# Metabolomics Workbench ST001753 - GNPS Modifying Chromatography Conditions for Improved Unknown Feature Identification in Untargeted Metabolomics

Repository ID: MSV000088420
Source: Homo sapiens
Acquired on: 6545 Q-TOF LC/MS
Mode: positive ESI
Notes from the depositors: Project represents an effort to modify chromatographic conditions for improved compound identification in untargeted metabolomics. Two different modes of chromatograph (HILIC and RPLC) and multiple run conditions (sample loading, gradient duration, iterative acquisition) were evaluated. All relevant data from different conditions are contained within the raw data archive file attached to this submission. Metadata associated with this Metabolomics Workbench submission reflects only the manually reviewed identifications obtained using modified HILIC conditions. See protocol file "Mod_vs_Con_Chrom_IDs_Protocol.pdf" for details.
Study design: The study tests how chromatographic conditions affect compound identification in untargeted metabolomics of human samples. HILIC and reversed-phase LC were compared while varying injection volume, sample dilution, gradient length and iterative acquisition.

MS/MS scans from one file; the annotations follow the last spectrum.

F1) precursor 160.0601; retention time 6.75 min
42.0349:10000 [C2H4N+ (loss of C4H6O4)]
56.0505:9731 [C3H6N+ (loss of C3H4O4)]
86.0606:9189 [C4H8NO+ (loss of C2H2O3)]
74.0607:6265 [C3H8NO+ (loss of C3H2O3)]
45.0347:6211
60.0452:5830 [C2H6NO+ (loss of C4H4O3)]
51.9412:3213
96.9375:3103
58.0292:2810 [C2H4NO+ (loss of C4H6O3)]
132.0649:2705 [C5H10NO3+ (loss of CO)]
F2) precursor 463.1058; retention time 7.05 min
259.0153:10000
215.0246:5186
446.0787:4155 [C21H10F2N7O3+ (loss of NH3)]
463.1059:4124 [C21H13F2N8O3+ precursor]
402.0890:2188 [C20H10F2N7O+ (loss of CH3NO2)]
332.0332:1505
418.0864:1232 [C20H10F2N7O2+ (loss of CH3NO)]
417.0963:1071 [C20H12FN7O3+•]
341.0732:853
334.0450:762
F3) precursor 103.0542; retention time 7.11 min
77.0391:10000 [C6H5+ (loss of C2H2)]
51.0236:2793 [C4H3+ (loss of C4H4)]
103.0542:2537 [C8H7+ precursor]
50.0155:256

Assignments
F1 (160.0601): Likely formula C6H9NO4 ([M+H]+, ion C6H10NO4+).
Structure candidates, most likely first: 2-(2-oxomorpholin-4-yl)acetic acid, O=C(O)CN1CCOC(=O)C1 as [M+H]+, p=0.32; N-(2-hydroxyethyl)iminodiacetic acid, O=C(O)CN(CCO)CC(=O)O as [M+H-H2O]+, p=0.23; 4-(2-hydroxyethyl)morpholine-2,5-dione, O=C1CN(CCO)C(=O)CO1 as [M+H]+, p=0.07; not listed, p=0.38
F2 (463.1058): Level 4: C21H13F2N8O3+.
F3 (103.0542): The ion is C8H7+.
